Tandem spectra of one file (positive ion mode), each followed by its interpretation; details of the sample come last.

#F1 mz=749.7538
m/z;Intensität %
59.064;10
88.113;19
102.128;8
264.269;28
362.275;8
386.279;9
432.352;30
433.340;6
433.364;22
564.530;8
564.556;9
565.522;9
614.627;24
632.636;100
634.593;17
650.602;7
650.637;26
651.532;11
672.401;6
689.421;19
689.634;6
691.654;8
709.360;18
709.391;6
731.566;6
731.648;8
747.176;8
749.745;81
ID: Not annotated. Elutes at 8.9 min.

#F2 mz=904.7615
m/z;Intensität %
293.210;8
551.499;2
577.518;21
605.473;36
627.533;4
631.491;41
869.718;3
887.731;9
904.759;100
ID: C55H98O8, [M+NH4]+: TG 52:4;O2 or an isomer (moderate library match). Class: triacylglycerol. Elutes at 9.0 min.
Fragment ions: 293.210 C18H29O3+ | 577.518 C37H69O4+ | 627.533 C41H71O4+ | 631.491 C39H67O6+ | 887.731 C55H99O8+ loss of NH3 | 904.759 precursor

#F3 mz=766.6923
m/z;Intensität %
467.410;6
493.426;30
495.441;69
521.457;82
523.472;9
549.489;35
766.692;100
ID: triacylglycerol; TG 44:1; C47H88O6; [M+NH4]+. Sum composition; the individual chains are not resolved. Elutes at 9.7 min.
Fragment ions: 467.410 C29H55O4+ | 493.426 C31H57O4+ | 495.441 C31H59O4+ | 521.457 C33H61O4+ | 523.472 C33H63O4+ | 549.489 C35H65O4+ | 766.692 precursor

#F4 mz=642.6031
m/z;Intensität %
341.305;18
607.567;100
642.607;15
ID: Ion formula probably C39H80NO5+. Elutes at 8.8 min.
Fragment ions: 341.305 C21H41O3+ | 607.567 C39H75O4+ loss of H2O + NH3 | 642.607 precursor

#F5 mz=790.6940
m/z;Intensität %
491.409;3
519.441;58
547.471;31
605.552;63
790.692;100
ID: Lipid: TG 46:3 (C49H88O6, [M+NH4]+). Only the total of carbons and double bonds is known. Elutes at 9.6 min.
Fragment ions: 491.409 C31H55O4+ | 519.441 C33H59O4+ | 547.471 C35H63O4+ | 605.552 C39H73O4+ loss of C10H19NO2 | 790.692 precursor

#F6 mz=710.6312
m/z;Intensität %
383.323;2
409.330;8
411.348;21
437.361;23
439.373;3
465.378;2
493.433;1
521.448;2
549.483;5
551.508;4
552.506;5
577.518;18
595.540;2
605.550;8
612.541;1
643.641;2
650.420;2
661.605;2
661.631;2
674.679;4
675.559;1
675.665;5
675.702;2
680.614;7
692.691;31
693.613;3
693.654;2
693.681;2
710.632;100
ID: Level 3: TG 40:1 | C43H80O6 | [M+NH4]+. Elutes at 9.2 min.
Fragment ions: 409.330 C25H45O4+ | 411.348 C25H47O4+ | 437.361 C27H49O4+ | 577.518 C37H69O4+ loss of C6H15NO2 | 605.550 C39H73O4+ loss of C4H11NO2 | 710.632 precursor

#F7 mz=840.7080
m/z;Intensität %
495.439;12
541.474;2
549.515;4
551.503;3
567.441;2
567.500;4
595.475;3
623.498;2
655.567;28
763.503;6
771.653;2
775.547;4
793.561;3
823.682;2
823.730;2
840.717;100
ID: Lipid: TG 50:6 (C53H90O6, [M+NH4]+). Only the total of carbons and double bonds is known. Elutes at 9.8 min.
Fragment ions: 495.439 C31H59O4+ | 551.503 C35H67O4+ | 567.441 C37H59O4+ | 567.500 C35H67O5+ | 655.567 C43H75O4+ loss of C10H19NO2 | 823.682 C53H91O6+ loss of NH3 | 840.717 precursor

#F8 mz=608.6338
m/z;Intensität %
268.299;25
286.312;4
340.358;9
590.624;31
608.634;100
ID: Ion C40H82NO2+, likely [M+H]+ of C40H81NO2; structure open. Elutes at 8.9 min.
Chance of each structure for C40H81NO2 [M+H]+: N-[(2S,3R)-3-hydroxyoctadecan-2-yl]docosanamide, CCCCCCCCCCCCCCCCCCCCCC(=O)NC(C)C(O)CCCCCCCCCCCCCCC 0.30 | CCCCCCCCCCCCCCCCCCCCCC(=O)NC(CO)CCCCCCCCCCCCCCCC (in silico) 0.05 | something else 0.65
Fragment ions: 268.299 C18H38N+ | 340.358 C22H46NO+ | 590.624 C40H80NO+ loss of H2O | 608.634 precursor

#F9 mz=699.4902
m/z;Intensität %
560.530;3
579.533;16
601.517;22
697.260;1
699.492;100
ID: Ion C37H73NaO8P+, likely [M+Na]+ of C37H73O8P; structure open. Class: Glycerophospholipids. Elutes at 9.7 min.
Fragment ions: 579.533 C35H72NaO4+ loss of C2HO4P | 601.517 C37H70NaO4+ loss of H3PO4 | 699.492 precursor

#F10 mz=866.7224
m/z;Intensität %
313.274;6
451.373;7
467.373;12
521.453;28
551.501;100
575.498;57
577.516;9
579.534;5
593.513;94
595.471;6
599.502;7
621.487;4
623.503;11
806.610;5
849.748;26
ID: Lipid: TG 52:7 (C55H92O6, [M+NH4]+). Elutes at 9.8 min.
Fragment ions: 313.274 C19H37O3+ | 467.373 C28H51O5+ | 551.501 C35H67O4+ | 577.516 C37H69O4+ | 579.534 C37H71O4+ | 593.513 C37H69O5+ | 595.471 C39H63O4+ | 599.502 C39H67O4+ | 621.487 C41H65O4+ | 623.503 C41H67O4+

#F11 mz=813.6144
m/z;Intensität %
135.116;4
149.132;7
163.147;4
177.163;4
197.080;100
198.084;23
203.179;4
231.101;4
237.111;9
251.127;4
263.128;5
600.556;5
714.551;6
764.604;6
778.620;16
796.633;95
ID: Unknown. Elutes at 9.5 min.

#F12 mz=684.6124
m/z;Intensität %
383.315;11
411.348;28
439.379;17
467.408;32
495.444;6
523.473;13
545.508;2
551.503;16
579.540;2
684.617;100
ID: Level 3: TG 38:0 | C41H78O6 | [M+NH4]+. Elutes at 9.1 min.
Fragment ions: 383.315 C23H43O4+ | 411.348 C25H47O4+ | 439.379 C27H51O4+ | 467.408 C29H55O4+ | 523.473 C33H63O4+ loss of C8H19NO2 | 551.503 C35H67O4+ loss of C6H15NO2 | 684.617 precursor

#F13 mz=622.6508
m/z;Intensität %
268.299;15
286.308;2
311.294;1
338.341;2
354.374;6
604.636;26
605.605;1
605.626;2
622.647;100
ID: Ion formula C41H84NO2+; adduct and structure open. Class: Fatty Acyls. Elutes at 9.1 min.
Fragment ions: 268.299 C18H38N+ | 311.294 C20H39O2+ | 338.341 C22H44NO+ | 354.374 C23H48NO+ | 604.636 C41H82NO+ loss of H2O | 622.647 precursor

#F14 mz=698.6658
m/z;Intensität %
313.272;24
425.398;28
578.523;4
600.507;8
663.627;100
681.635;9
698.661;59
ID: Lipid: DG 16:0_24:0 (C43H84O5, [M+NH4]+). Elutes at 9.6 min.
Fragment ions: 313.272 C19H37O3+ | 425.398 C27H53O3+ | 663.627 C43H83O4+ loss of H2O + NH3 | 681.635 C43H85O5+ loss of NH3 | 698.661 precursor

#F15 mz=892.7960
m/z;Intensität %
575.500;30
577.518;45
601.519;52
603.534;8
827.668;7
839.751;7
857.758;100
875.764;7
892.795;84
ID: Ion C55H106NO7+, likely [M+NH4]+ of C55H102O7; structure open. Class: Glycerolipids. Elutes at 9.4 min.
Fragment ions: 575.500 C37H67O4+ | 577.518 C37H69O4+ | 603.534 C39H71O4+ | 839.751 C55H99O5+ loss of 2 H2O + NH3 | 857.758 C55H101O6+ loss of H2O + NH3 | 892.795 precursor

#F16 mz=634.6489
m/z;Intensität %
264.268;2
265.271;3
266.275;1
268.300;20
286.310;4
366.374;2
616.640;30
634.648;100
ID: Ion formula C42H84NO2+; adduct and structure open. Elutes at 8.9 min.
Fragment ions: 264.268 C18H34N+ | 268.300 C18H38N+ | 286.310 C18H40NO+ | 366.374 C24H48NO+ | 616.640 C42H82NO+ loss of H2O | 634.648 precursor

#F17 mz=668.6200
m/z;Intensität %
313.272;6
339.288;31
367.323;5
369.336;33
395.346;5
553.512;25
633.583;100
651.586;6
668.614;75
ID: Head-group and chain ions give diacylglycerol: DG 18:1_20:0, C41H78O5, [M+NH4]+. Elutes at 8.9 min.
Fragment ions: 313.272 C19H37O3+ | 339.288 C21H39O3+ | 369.336 C23H45O3+ | 633.583 C41H77O4+ loss of H2O + NH3 | 668.614 precursor

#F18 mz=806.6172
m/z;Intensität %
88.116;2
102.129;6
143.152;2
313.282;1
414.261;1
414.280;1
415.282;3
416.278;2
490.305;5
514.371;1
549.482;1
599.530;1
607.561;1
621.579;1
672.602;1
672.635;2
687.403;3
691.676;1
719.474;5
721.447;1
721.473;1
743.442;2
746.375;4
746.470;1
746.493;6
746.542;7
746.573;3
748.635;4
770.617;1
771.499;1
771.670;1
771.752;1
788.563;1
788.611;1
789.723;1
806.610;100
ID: No confident match or formula. Elutes at 8.8 min.

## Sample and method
Species: Mus musculus
Material: macrophages
Genotype: RAGE knockout
Treatment: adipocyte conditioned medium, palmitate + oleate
Method: QTOF positive mode
Study: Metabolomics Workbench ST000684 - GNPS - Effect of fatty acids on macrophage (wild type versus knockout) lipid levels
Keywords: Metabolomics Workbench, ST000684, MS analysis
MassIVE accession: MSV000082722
